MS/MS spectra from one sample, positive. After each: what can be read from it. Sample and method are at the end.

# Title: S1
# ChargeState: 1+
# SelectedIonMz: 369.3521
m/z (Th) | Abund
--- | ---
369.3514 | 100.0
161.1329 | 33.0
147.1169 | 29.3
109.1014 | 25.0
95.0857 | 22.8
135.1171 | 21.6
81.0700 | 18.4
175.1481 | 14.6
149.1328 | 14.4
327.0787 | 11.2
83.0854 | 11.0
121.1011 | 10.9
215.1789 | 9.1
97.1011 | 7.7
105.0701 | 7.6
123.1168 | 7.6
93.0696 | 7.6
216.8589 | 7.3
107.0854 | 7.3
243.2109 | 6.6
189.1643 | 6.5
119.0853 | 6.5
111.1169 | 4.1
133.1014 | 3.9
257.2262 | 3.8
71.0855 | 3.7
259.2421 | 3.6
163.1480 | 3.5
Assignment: The ion is C27H45+. Class: Steroids and steroid derivatives. (p = 1.00). It comes off at 12.0 min. CE 30.
Peaks: 369.3514 = precursor; 259.2421 = C19H31+ (C8H14 lost); 257.2262 = C19H29+ (C8H16 lost); 243.2109 = C18H27+ (C9H18 lost); 215.1789 = C16H23+ (C11H22 lost); 189.1643 = C14H21+ (C13H24 lost); 175.1481 = C13H19+ (C14H26 lost); 163.1480 = C12H19+; 161.1329 = C12H17+; 149.1328 = C11H17+; 147.1169 = C11H15+; 135.1171 = C10H15+; 133.1014 = C10H13+; 123.1168 = C9H15+; 121.1011 = C9H13+; 119.0853 = C9H11+; 111.1169 = C8H15+; 109.1014 = C8H13+; 107.0854 = C8H11+; 105.0701 = C8H9+; 97.1011 = C7H13+; 95.0857 = C7H11+; 93.0696 = C7H9+; 83.0854 = C6H11+; 81.0700 = C6H9+; 71.0855 = C5H11+

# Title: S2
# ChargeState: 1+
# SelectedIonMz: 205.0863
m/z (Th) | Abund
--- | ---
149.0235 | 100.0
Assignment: The ion is C12H13O3+. (p = 1.00). It comes off at 11.9 min. CE 30.
Peaks: 149.0235 = C8H5O3+ (C4H8 lost)

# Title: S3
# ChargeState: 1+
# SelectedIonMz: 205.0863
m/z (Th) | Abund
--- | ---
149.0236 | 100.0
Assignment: The ion is C12H13O3+. (p = 0.97). It comes off at 11.8 min. CE 30.
Peaks: 149.0236 = C8H5O3+ (C4H8 lost)

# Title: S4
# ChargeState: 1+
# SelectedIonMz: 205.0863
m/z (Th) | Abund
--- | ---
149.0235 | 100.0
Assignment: The ion is C12H13O3+. (p = 0.97). It comes off at 12.0 min. CE 30.
Peaks: 149.0235 = C8H5O3+ (C4H8 lost)

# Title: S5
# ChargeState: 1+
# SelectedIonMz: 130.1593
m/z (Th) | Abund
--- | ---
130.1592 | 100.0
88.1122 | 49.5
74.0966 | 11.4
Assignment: The ion is C8H20N+. Class: Organonitrogen compounds. (p = 1.00). It comes off at 11.9 min. CE 30.
Peaks: 130.1592 = precursor; 88.1122 = C5H14N+ (C3H6 lost); 74.0966 = C4H12N+ (C4H8 lost)

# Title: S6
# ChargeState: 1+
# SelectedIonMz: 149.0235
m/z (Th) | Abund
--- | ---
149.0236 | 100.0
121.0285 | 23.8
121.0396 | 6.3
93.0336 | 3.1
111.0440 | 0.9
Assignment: The ion is C8H5O3+. (p = 1.00). It comes off at 11.9 min. CE 30.
Peaks: 149.0236 = precursor; 121.0285 = C7H5O2+ (CO lost); 93.0336 = C6H5O+ (C2O2 lost)

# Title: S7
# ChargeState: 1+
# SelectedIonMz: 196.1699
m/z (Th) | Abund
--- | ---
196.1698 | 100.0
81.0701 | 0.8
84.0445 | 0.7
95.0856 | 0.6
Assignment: The ion is C12H22NO+. (p = 1.00). It comes off at 11.9 min. CE 30.
Peaks: 196.1698 = precursor; 95.0856 = C7H11+ (C5H11NO lost); 84.0445 = C4H6NO+ (C8H16 lost); 81.0701 = C6H9+ (C6H13NO lost)

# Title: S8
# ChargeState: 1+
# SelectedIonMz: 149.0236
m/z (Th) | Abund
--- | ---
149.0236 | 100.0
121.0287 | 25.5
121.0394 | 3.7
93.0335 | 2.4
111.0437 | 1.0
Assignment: The ion is C8H5O3+. (p = 1.00). It comes off at 11.9 min. CE 30.
Peaks: 149.0236 = precursor; 121.0287 = C7H5O2+ (CO lost); 93.0335 = C6H5O+ (C2O2 lost)

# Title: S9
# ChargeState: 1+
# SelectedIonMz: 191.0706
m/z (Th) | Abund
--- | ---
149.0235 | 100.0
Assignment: The ion is C11H11O3+. (p = 0.99). It comes off at 12.0 min. CE 30.
Ranked candidates for C11H12O4 [M+H-H2O]+: 2-propoxycarbonylbenzoic acid, CCCOC(=O)c1ccccc1C(=O)O: 0.40; something else: 0.60
Peaks: 149.0235 = C8H5O3+ (C3H6 lost)

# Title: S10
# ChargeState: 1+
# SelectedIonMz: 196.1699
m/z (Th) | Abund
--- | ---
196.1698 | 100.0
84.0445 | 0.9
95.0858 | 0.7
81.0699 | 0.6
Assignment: The ion is C12H22NO+. (p = 1.00). It comes off at 11.9 min. CE 30.
Peaks: 196.1698 = precursor; 95.0858 = C7H11+ (C5H11NO lost); 84.0445 = C4H6NO+ (C8H16 lost); 81.0699 = C6H9+ (C6H13NO lost)

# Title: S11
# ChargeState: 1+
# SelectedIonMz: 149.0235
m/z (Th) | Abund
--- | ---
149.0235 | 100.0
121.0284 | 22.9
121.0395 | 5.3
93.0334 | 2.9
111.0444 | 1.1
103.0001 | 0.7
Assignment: The ion is C8H5O3+. (p = 1.00). It comes off at 11.9 min. CE 30.
Peaks: 149.0235 = precursor; 121.0284 = C7H5O2+ (CO lost); 93.0334 = C6H5O+ (C2O2 lost)

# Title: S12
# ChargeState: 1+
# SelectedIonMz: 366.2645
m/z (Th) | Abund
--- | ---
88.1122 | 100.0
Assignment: The ion is C21H36NO4+. (p = 0.92). It comes off at 11.8 min. CE 30.
Peaks: 88.1122 = C5H14N+

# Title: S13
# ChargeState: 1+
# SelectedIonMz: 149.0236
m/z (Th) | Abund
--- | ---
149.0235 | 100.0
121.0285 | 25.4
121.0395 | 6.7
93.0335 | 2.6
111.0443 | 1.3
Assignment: The ion is C8H5O3+. (p = 1.00). It comes off at 12.0 min. CE 30.
Peaks: 149.0235 = precursor; 121.0285 = C7H5O2+ (CO lost); 93.0335 = C6H5O+ (C2O2 lost)

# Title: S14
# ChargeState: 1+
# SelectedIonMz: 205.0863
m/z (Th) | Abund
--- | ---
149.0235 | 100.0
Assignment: The ion is C12H13O3+. (p = 1.00). It comes off at 11.9 min. CE 30.
Ranked candidates: Monobutyl phthalate, CCCCOC(=O)c1ccccc1C(=O)O as [M+H-H2O]+: 0.10; 4-acetyl-2-prop-2-enoxybenzaldehyde, C=CCOc1cc(C(C)=O)ccc1C=O as [M+H]+: 0.03; something else: 0.87
Peaks: 149.0235 = C8H5O3+ (C4H8 lost)

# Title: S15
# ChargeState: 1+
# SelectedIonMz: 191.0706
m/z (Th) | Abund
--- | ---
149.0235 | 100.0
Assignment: The ion is C11H11O3+. (p = 0.99). It comes off at 11.9 min. CE 30.
Ranked candidates for C11H12O4 [M+H-H2O]+: 2-propoxycarbonylbenzoic acid, CCCOC(=O)c1ccccc1C(=O)O: 0.40; something else: 0.60
Peaks: 149.0235 = C8H5O3+ (C3H6 lost)

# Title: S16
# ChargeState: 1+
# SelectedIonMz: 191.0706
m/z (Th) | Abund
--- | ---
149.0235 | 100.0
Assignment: The ion is C11H11O3+. (p = 0.99). It comes off at 11.9 min. CE 30.
Ranked candidates for C11H12O4 [M+H-H2O]+: 2-propoxycarbonylbenzoic acid, CCCOC(=O)c1ccccc1C(=O)O: 0.40; something else: 0.60
Peaks: 149.0235 = C8H5O3+ (C3H6 lost)

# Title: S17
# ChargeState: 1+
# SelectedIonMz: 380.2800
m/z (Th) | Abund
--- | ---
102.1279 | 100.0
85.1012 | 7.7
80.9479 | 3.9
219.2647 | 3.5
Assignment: The ion is C22H38NO4+. (p = 0.93). It comes off at 12.0 min. CE 30.
Peaks: 102.1279 = C6H16N+; 85.1012 = C6H13+

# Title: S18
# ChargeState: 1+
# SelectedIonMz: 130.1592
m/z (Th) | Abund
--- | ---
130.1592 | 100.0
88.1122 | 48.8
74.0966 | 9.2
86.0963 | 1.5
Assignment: The ion is C8H20N+. Class: Organonitrogen compounds. (p = 1.00). It comes off at 12.0 min. CE 30.
Peaks: 130.1592 = precursor; 88.1122 = C5H14N+ (C3H6 lost); 74.0966 = C4H12N+ (C4H8 lost)

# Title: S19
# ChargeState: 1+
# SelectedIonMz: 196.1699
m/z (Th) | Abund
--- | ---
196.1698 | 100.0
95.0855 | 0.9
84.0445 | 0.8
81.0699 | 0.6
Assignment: The ion is C12H22NO+. (p = 1.00). It comes off at 12.0 min. CE 30.
Peaks: 196.1698 = precursor; 95.0855 = C7H11+ (C5H11NO lost); 84.0445 = C4H6NO+ (C8H16 lost); 81.0699 = C6H9+ (C6H13NO lost)

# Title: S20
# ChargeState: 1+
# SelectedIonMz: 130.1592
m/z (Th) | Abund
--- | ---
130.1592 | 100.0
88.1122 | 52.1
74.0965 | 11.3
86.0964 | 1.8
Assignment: The ion is C8H20N+. (p = 1.00). It comes off at 11.9 min. CE 30.
Peaks: 130.1592 = precursor; 88.1122 = C5H14N+ (C3H6 lost); 74.0965 = C4H12N+ (C4H8 lost)

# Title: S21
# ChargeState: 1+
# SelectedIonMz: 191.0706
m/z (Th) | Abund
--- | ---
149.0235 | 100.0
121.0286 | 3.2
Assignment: The ion is C11H11O3+. (p = 0.99). It comes off at 11.8 min. CE 30.
Ranked candidates for C11H12O4 [M+H-H2O]+: 2-propoxycarbonylbenzoic acid, CCCOC(=O)c1ccccc1C(=O)O: 0.40; something else: 0.60
Peaks: 149.0235 = C8H5O3+ (C3H6 lost)

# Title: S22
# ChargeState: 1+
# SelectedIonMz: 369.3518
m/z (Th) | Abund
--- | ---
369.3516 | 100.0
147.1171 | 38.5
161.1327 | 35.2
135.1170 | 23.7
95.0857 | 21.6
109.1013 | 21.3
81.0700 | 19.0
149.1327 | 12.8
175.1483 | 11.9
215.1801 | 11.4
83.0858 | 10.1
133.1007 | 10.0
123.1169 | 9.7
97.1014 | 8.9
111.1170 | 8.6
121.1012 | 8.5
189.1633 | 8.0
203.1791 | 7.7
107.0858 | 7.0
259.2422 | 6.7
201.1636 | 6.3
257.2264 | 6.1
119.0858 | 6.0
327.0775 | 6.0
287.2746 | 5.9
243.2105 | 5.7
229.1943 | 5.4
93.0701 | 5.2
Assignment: The ion is C27H45+. (p = 1.00). It comes off at 12.0 min. CE 30.
Peaks: 369.3516 = precursor; 287.2746 = C21H35+ (C6H10 lost); 259.2422 = C19H31+ (C8H14 lost); 257.2264 = C19H29+ (C8H16 lost); 243.2105 = C18H27+ (C9H18 lost); 215.1801 = C16H23+ (C11H22 lost); 203.1791 = C15H23+ (C12H22 lost); 201.1636 = C15H21+ (C12H24 lost); 189.1633 = C14H21+ (C13H24 lost); 175.1483 = C13H19+ (C14H26 lost); 161.1327 = C12H17+; 149.1327 = C11H17+; 147.1171 = C11H15+; 135.1170 = C10H15+; 133.1007 = C10H13+; 123.1169 = C9H15+; 121.1012 = C9H13+; 119.0858 = C9H11+; 111.1170 = C8H15+; 109.1013 = C8H13+; 107.0858 = C8H11+; 97.1014 = C7H13+; 95.0857 = C7H11+; 93.0701 = C7H9+; 83.0858 = C6H11+; 81.0700 = C6H9+

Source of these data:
Organism or sample type: Arabidopsis thaliana
Acquired on: Thermo Q Exactive HF hybrid Orbitrap
Method: lipidomics, CSH C18, positive mode
Material: plant tissue
Study: Arabidopsis Nit1 knockout metabolomics
